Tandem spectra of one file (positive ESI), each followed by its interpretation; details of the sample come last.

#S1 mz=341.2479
strong (>30%): 341.2480 [precursor]
medium (5-30%): 81.0705 [C6H9+] 93.0706 [C7H9+] 95.0859 [C7H11+] 105.0705 [C8H9+] 107.0860 [C8H11+] 109.1017 [C8H13+] 119.0863 [C9H11+] 121.1018 [C9H13+] 131.0863 [C10H11+] 143.0855 [C11H11+] 145.1017 [C11H13+] 147.1179 [C11H15+] 157.1022 [C12H13+] 159.1169 [C12H15+] 161.1333 [C12H17+] 173.1330 [C13H17+] 185.1326 [C14H17+] 199.1485 [C15H19+] 281.2274 [C21H29+] 323.2385 [C23H31O+]
weak (<5%): 94.9525 133.1020 [C10H13+] 175.1498 224.7948 227.1828
Assignment: The ion is C23H33O2+. Likely class: Steroids and steroid derivatives. RT 248 s.

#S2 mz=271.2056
strong (>30%): 185.1328 [C14H17+] 271.2061 [precursor]
medium (5-30%): 157.1019 [C12H13+] 159.1169 [C12H15+] 197.1327 [C15H17+] 225.1651 [C17H21+] 253.1960 [C19H25+]
weak (<5%): 95.0854 107.0855 109.1013 117.0700 119.0862 120.9888 129.0700 131.0862 133.1010 [C10H13+] 145.1016 [C11H13+] 147.1170 [C11H15+] 169.1010 170.1095 171.1174 173.1327 180.2151 186.1375 211.1475 231.9022
Assignment: The ion is C19H27O+. RT 262 s.

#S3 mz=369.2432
strong (>30%): 329.1841 351.2327 [C24H31O2+] 369.2444 [precursor]
medium (5-30%): 81.0705 [C6H9+] 93.0705 [C7H9+] 95.0860 [C7H11+] 105.0705 [C8H9+] 119.0863 [C9H11+] 133.1015 [C10H13+] 143.0862 [C11H11+] 145.1010 [C11H13+] 147.1178 [C11H15+] 157.1016 [C12H13+] 159.1170 [C12H15+] 163.1120 [C11H15O+] 171.1183 175.1124 [C12H15O+] 183.1178 [C14H15+] 197.1334 [C15H17+] 202.0544 209.1328 [C16H17+] 211.1493 [C16H19+] 223.1497 227.1444 [C16H19O+] 243.1396 251.1796 [C19H23+] 323.2375 [C23H31O+] 333.2211 [C24H29O+]
Assignment: The ion is C24H33O3+. Likely class: Steroids and steroid derivatives. RT 248 s.

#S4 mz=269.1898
strong (>30%): 195.1171 [C15H15+] 251.1797 [C19H23+] 269.1902 [precursor]
medium (5-30%): 81.0702 [C6H9+] 95.0856 [C7H11+] 129.0702 [C10H9+] 155.0857 [C12H11+] 157.1017 [C12H13+] 169.1014 [C13H13+] 175.1120 [C12H15O+] 181.1013 [C14H13+] 183.1172 [C14H15+] 189.1275 [C13H17O+] 196.1208 199.1118 [C14H15O+] 209.1167 209.1329 [C16H17+] 213.1277 [C15H17O+] 223.1485 [C17H19+] 227.1434 [C16H19O+] 252.1831
weak (<5%): 143.0856 [C11H11+] 145.1012 [C11H13+] 167.0856 [C13H11+] 187.1122 [C13H15O+] 201.1280 [C14H17O+] 210.1390 236.1566
Assignment: The ion is C19H25O+. RT 264 s.

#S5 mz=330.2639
strong (>30%): 312.2532 [C18H34NO3+] 330.2642 [precursor]
medium (5-30%): 58.0657 [C3H8N+] 104.0708 [C4H10NO2+]
weak (<5%): 54.9365 57.0705 69.0704 [C5H9+] 83.0859 87.9837 91.0546 95.0854 [C7H11+] 105.0700 107.0858 [C8H11+] 121.1013 133.1015 136.9167 159.1180 239.1795 255.1737 263.2793 285.1854 313.2564
Assignment: The ion is C18H36NO4+. Likely class: Carboxylic acids and derivatives. RT 254 s.
Structure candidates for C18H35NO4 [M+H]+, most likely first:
C[N+](C)(CCCCCCCCCCCCCC(=O)O)CC(=O)[O-] (in silico): 0.12
something else: 0.88

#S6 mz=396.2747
strong (>30%): 269.1905 [C19H25O+] 297.2212 [C21H29O+] 361.2379 [C22H33O4+]
medium (5-30%): 81.0702 [C6H9+] 95.0857 [C7H11+] 107.0858 [C8H11+] 109.1010 [C8H13+] 119.0863 [C9H11+] 121.1017 [C9H13+] 123.1168 [C9H15+] 133.1013 [C10H13+] 145.1014 [C11H13+] 147.1168 [C11H15+] 159.1172 [C12H15+] 163.1129 [C11H15O+] 171.1168 [C13H15+] 185.1327 [C14H17+] 199.1485 [C15H19+] 209.1320 [C16H17+] 225.1633 279.2107 [C21H27+] 280.1815 281.2274 [C21H29+] 315.2340 325.2178 [C22H29O2+] 343.2274 [C22H31O3+] 362.2407 379.3022
Assignment: C22H38NO5+; most likely C22H34O5 as [M+NH4]+. No structure assigned. Likely class: Steroids and steroid derivatives. RT 259 s.

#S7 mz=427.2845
strong (>30%): 149.0601 [C9H9O2+] 257.1537 [C17H21O2+] 275.1643 [C17H23O3+]
medium (5-30%): 81.0701 [C6H9+] 93.0701 [C7H9+] 95.0857 [C7H11+] 99.0805 [C6H11O+] 105.0701 [C8H9+] 107.0859 [C8H11+] 109.1014 [C8H13+] 119.0858 [C9H11+] 125.0598 [C7H9O2+] 133.1013 [C10H13+] 153.1276 [C10H17O+] 163.0757 [C10H11O2+] 165.0915 [C10H13O2+] 211.1486 [C16H19+] 239.1437 [C17H19O+] 276.1675 329.2485 [C22H33O2+] 355.2643 [C24H35O2+] 356.2692
weak (<5%): 69.0703 121.1013 [C9H13+] 145.1013 [C11H13+] 157.1015 [C12H13+] 159.1173 [C12H15+] 409.2714
Assignment: Best ion formula, uncertain: C27H39O4+. RT 256 s.

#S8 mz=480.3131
strong (>30%): 75.0267 [C3H7S+] 480.3150 [precursor]
medium (5-30%): 81.0701 [C6H9+] 92.0530 [C3H10NS+] 95.0857 [C7H11+] 107.0855 [C8H11+] 119.0858 [C9H11+] 121.1015 [C9H13+] 133.1014 [C10H13+] 145.1015 [C11H13+] 147.1170 [C11H15+] 159.1172 [C12H15+] 161.1327 [C12H17+] 197.1327 [C15H17+] 199.1485 [C15H19+] 209.1333 [C16H17+] 213.1644 [C16H21+] 227.1435 [C16H19O+] 245.1533 [C16H21O2+] 307.2424 313.2166 325.2522 335.2382 [C24H31O+] 353.2476 [C24H33O2+] 371.2567 416.3147 444.2921 [C27H42NO2S+]
weak (<5%): 109.1015 [C8H13+]
Assignment: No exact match. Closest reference: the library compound, CSCCNC1CCC2(C)C(C1)CC(O)C1C2CC(O)C2(C)C(C(C)CCC(=O)O)CCC12 ([M+H]+ 482.3299), shifted by -2.0157 (-H2). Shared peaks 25, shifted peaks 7. Formula C27H45NO4S, [M+H]+. Reads as two fewer hydrogens (one more ring or double bond). Treat the relationship as a lead only. RT 264 s.

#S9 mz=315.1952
strong (>30%): 195.1171 [C15H15+] 251.1797 [C19H23+] 269.1902 [C19H25O+]
medium (5-30%): 175.1120 [C12H15O+] 189.1276 [C13H17O+] 209.1328 [C16H17+] 213.1278 [C15H17O+] 252.1832 270.1935 297.1847 [C20H25O2+] 315.1959 [precursor]
weak (<5%): 69.0704 81.0702 95.0856 [C7H11+] 109.0648 129.0699 145.1012 149.0965 157.1015 169.1015 181.1014 183.1171 187.1122 196.1205 211.1487 223.1486 [C17H19+] 227.1432 279.1749 [C20H23O+]
Assignment: The ion is C20H27O3+. Likely class: Prenol lipids. RT 263 s.

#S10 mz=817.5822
strong (>30%): 355.2639 [C24H35O2+] 373.2745 [C24H37O3+]
medium (5-30%): 81.0702 [C6H9+] 135.1169 [C10H15+] 159.1174 [C12H15+] 161.1326 [C12H17+] 213.1643 [C16H21+] 309.2571 [C23H33+] 319.2420 [C24H31+] 337.2531 [C24H33O+] 356.2672
weak (<5%): 93.0701 105.0700 107.0858 121.1015 133.1014 [C10H13+] 145.1013 [C11H13+] 147.1172 [C11H15+] 173.1325 199.1482 209.1328 227.1792 245.1538 247.1702 273.1853 313.2165 374.2777 391.2859 [C24H39O4+]
Assignment: The ion is C48H81O10+. Likely class: Steroids and steroid derivatives. RT 263 s.
Structure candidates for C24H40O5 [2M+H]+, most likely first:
Muricholic acid, CC(CCC(=O)O)C1CCC2C3C(O)C(O)C4CC(O)CCC4(C)C3CCC12C: 0.30
something else: 0.70

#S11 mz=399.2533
strong (>30%): 273.1486 [C17H21O3+] 381.2426 [C25H33O3+] 399.2534 [precursor]
medium (5-30%): 81.0701 [C6H9+] 85.0651 [C5H9O+] 93.0700 [C7H9+] 95.0857 [C7H11+] 101.0598 [C5H9O2+] 105.0700 [C8H9+] 107.0857 [C8H11+] 119.0857 [C9H11+] 121.1013 [C9H13+] 135.0805 [C9H11O+] 145.1014 [C11H13+] 157.1015 [C12H13+] 171.1169 [C13H15+] 223.1126 [C16H15O+] 227.1432 [C16H19O+] 229.1589 [C16H21O+] 241.1224 [C16H17O2+] 255.1380 [C17H19O2+] 299.2007 [C20H27O2+] 353.2490 [C24H33O2+] 363.2320 [C25H31O2+] 382.2462
weak (<5%): 173.0962 [C12H13O+] 211.1483 [C16H19+] 237.1269 [C17H17O+]
Assignment: The ion is C25H35O4+. Likely class: Prenol lipids. RT 251 s.

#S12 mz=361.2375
strong (>30%): 121.1013 [C9H13+] 175.1121 [C12H15O+] 343.2273 [C22H31O3+] 361.2385 [precursor]
medium (5-30%): 81.0700 [C6H9+] 95.0854 [C7H11+] 105.0700 [C8H9+] 107.0857 [C8H11+] 119.0855 [C9H11+] 124.9430 125.0122 131.0856 [C10H11+] 133.1011 [C10H13+] 143.0857 [C11H11+] 147.1167 [C11H15+] 157.1018 [C12H13+] 159.1178 [C12H15+] 161.0972 [C11H13O+] 195.1160 197.0970 [C14H13O+] 217.2483 251.1791 [C19H23+] 269.1901 [C19H25O+] 297.2205 321.1092 325.2154 [C22H29O2+] 328.0906 330.8813
Assignment: The ion is C22H33O4+. Likely class: Steroids and steroid derivatives. RT 256 s.

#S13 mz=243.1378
strong (>30%): 199.1124 [C14H15O+] 215.1434 [C15H19O+] 243.1384 [precursor]
medium (5-30%): 163.0752 [C10H11O2+] 173.0968 [C12H13O+] 183.1176 [C14H15+] 187.1117 [C13H15O+] 197.1325 [C15H17+] 201.1272 [C14H17O+] 225.1282 [C16H17O+]
weak (<5%): 75.0087 78.9292 79.0546 [C6H7+] 81.0699 [C6H9+] 83.9844 131.0853 [C10H11+] 135.0808 [C9H11O+] 137.1605 147.0807 [C10H11O+] 159.0807 [C11H11O+] 173.1335 [C13H17+] 186.1043 [C13H14O+•] 200.1177 207.1165 [C16H15+] 232.1395
Assignment: The ion is C16H19O2+. RT 258 s.

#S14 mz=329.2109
strong (>30%): 85.0650 [C5H9O+] 269.1900 [C19H25O+] 283.2061 [C20H27O+] 311.2000 [C21H27O2+] 329.2132 [precursor]
medium (5-30%): 93.0701 [C7H9+] 95.0859 [C7H11+] 105.0706 [C8H9+] 107.0856 [C8H11+] 109.1016 [C8H13+] 119.0857 [C9H11+] 131.0860 [C10H11+] 133.1013 [C10H13+] 143.0858 [C11H11+] 145.1015 [C11H13+] 147.1172 [C11H15+] 159.1172 [C12H15+] 171.1170 [C13H15+] 183.1172 [C14H15+] 195.1170 [C15H15+] 209.1326 [C16H17+] 239.1793 [C18H23+] 241.1965 265.1947 [C20H25+] 283.1743 285.1852 [C19H25O2+] 293.1904 [C21H25O+] 301.2168 [C20H29O2+]
Assignment: The ion is C21H29O3+. RT 260 s.

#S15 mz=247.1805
strong (>30%): 122.0966 [C8H12N+] 247.1816 [precursor]
medium (5-30%): 83.0858 [C6H11+] 121.0886 124.0871 126.0914 [C7H12NO+]
weak (<5%): 55.0550 [C4H7+] 123.1004 187.1126 201.1646
Assignment: The ion is C15H23N2O+. RT 248 s.

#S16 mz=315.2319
strong (>30%): 315.2324 [precursor]
medium (5-30%): 93.0701 [C7H9+] 95.0856 [C7H11+] 105.0701 [C8H9+] 107.0858 [C8H11+] 109.1016 [C8H13+] 119.0858 [C9H11+] 121.1016 [C9H13+] 133.1015 [C10H13+] 135.1169 [C10H15+] 145.1016 [C11H13+] 147.1173 [C11H15+] 157.1013 [C12H13+] 159.1177 [C12H15+] 161.1330 [C12H17+] 183.1175 [C14H15+] 187.1114 [C13H15O+] 197.1325 [C15H17+] 199.1482 [C15H19+] 209.1322 227.1188 251.1802 [C19H23+] 255.1131 255.2114 [C19H27+] 269.1905 [C19H25O+] 279.2104 [C21H27+] 297.1868 297.2218 [C21H29O+]
Assignment: The ion is C21H31O2+. Likely class: Steroids and steroid derivatives. RT 260 s.
Structure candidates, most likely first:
Alfaxalone, CC(=O)C1CCC2C3CCC4CC(O)CCC4(C)C3C(=O)CC12C as [M+H-H2O]+: 0.30
16-Dehydropregnenolone, CC(=O)C1=CCC2C3CC=C4CC(O)CCC4(C)C3CCC12C as [M+H]+: 0.11
21-Hydroxypregnenolone, CC12CCC(O)CC1=CCC1C2CCC2(C)C(C(=O)CO)CCC12 as [M+H-H2O]+: 0.10
CC12CC(=O)C3C(CCC4CC(O)CCC43C)C1CCC2=CCO as [M+H-H2O]+: 0.06
3alpha,20alpha,21-Trihydroxy-5beta-pregnane-11-one, CC12CC(=O)C3C(CCC4CC(O)CCC43C)C1CCC2C(O)CO as [M+H-2H2O]+: 0.06
something else: 0.37

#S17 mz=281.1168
strong (>30%): 133.0650 [C9H9O+]
medium (5-30%): 149.0599 [C9H9O2+] 245.0962 [C18H13O+] 263.1068 [C18H15O2+] 281.1172 [precursor]
weak (<5%): 105.0702 107.0493 [C7H7O+] 134.0684 235.1121 248.0833 264.1119
Assignment: The ion is C18H17O3+. Likely class: Furanoid lignans. RT 257 s.
Structure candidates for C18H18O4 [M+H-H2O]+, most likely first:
Enterolactone, O=C1OCC(Cc2cccc(O)c2)C1Cc1cccc(O)c1: 0.30
something else: 0.70

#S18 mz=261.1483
strong (>30%): 99.0442 [C5H7O2+] 199.1119 [C14H15O+] 215.1435 [C15H19O+] 243.1383 [C16H19O2+] 261.1487 [precursor]
medium (5-30%): 55.0548 [C4H7+] 71.0496 [C4H7O+] 101.0599 [C5H9O2+] 119.0857 [C9H11+] 129.0549 [C6H9O3+] 131.0856 [C10H11+] 133.1013 [C10H13+] 135.0805 [C9H11O+] 147.0806 [C10H11O+] 148.0888 155.0858 [C12H11+] 159.0807 [C11H11O+] 161.0964 [C11H13O+] 163.0756 [C10H11O2+] 173.0964 [C12H13O+] 173.1327 [C13H17+] 183.1170 [C14H15+] 186.1042 187.1120 [C13H15O+] 197.1325 [C15H17+] 201.1276 [C14H17O+] 225.1279 [C16H17O+] 244.1415
Assignment: C16H21O3+; most likely C16H20O3 as [M+H]+. No structure assigned. RT 258 s.
Structure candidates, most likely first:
CC(O)C=CC1C=CC(=O)C1=CCCCCCC(=O)O as [M+H-H2O]+: 0.05
CC=CCC1C=CC(=O)C1=CCC1CCCC(=O)O1 as [M+H]+: 0.05
something else: 0.90

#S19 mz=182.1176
strong (>30%): 122.0966 [C8H12N+] 182.1180 [precursor]
medium (5-30%): 164.1074 [C10H14NO+]
weak (<5%): 55.0184 72.9375 105.0701 108.0807 109.0890 110.0964 113.9639 118.9678 119.0859 123.0998 131.9743 136.1121 140.0687 159.9700 165.0914
Assignment: The ion is C10H16NO2+. RT 248 s.

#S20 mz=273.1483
strong (>30%): 227.1434 [C16H19O+] 273.1490 [precursor]
medium (5-30%): 133.0651 [C9H9O+] 147.0807 [C10H11O+] 171.0810 [C12H11O+]
weak (<5%): 81.0701 95.0858 [C7H11+] 107.0859 [C8H11+] 112.0230 145.0653 [C10H9O+] 185.0968 [C13H13O+] 185.1318 199.1121 228.1457
Assignment: The ion is C17H21O3+. RT 255 s.

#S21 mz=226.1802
strong (>30%): 81.0702 [C6H9+] 95.0857 [C7H11+] 180.1752 [C12H22N+] 226.1808 [precursor]
medium (5-30%): 55.0547 [C4H7+] 57.0704 [C4H9+] 67.0546 [C5H7+] 69.0704 [C5H9+] 71.0494 [C4H7O+] 83.0858 [C6H11+] 84.9599 90.9769 93.0700 [C7H9+] 97.0652 [C6H9O+] 97.1013 [C7H13+] 107.0854 [C8H11+] 109.1013 [C8H13+] 111.0802 [C7H11O+] 121.1013 [C9H13+] 124.1121 [C8H14N+] 162.0075 163.1487 [C12H19+] 173.1324 [C13H17+] 181.1587 [C12H21O+] 198.1874 208.1696 [C13H22NO+]
weak (<5%): 131.0861 [C10H11+] 191.0423
Assignment: The ion is C13H24NO2+. RT 261 s.

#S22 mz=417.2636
strong (>30%): 107.0857 [C8H11+] 363.2320 [C25H31O2+] 381.2427 [C25H33O3+] 399.2535 [C25H35O4+] 417.2643 [precursor]
medium (5-30%): 81.0702 [C6H9+] 93.0700 [C7H9+] 95.0857 [C7H11+] 109.1015 [C8H13+] 121.1013 [C9H13+] 123.0803 [C8H11O+] 135.0806 [C9H11O+] 145.1012 [C11H13+] 151.0755 [C9H11O2+] 159.1168 [C12H15+] 171.1170 [C13H15+] 173.0968 [C12H13O+] 175.1116 [C12H15O+] 185.1327 [C14H17+] 197.1332 [C15H17+] 213.1273 [C15H17O+] 215.1432 [C15H19O+] 227.1427 [C16H19O+] 241.1228 [C16H17O2+] 255.1380 [C17H19O2+] 273.1487 [C17H21O3+] 275.1643 [C17H23O3+] 353.2484 [C24H33O2+]
Assignment: The ion is C25H37O5+. Likely class: Prenol lipids. RT 252 s.

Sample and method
Organism: Rattus norvegicus
Mass spectrometer: Q Exactive
Preparation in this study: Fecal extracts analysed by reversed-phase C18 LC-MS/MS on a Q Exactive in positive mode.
Treatment: prebiotic diet
Setting: chronic disruption of rhythms
Material: feces
Project: ONR Primary - Rat - fecal
Tags: ONR, Stool, metabolomics, sleep, GNPS
Repository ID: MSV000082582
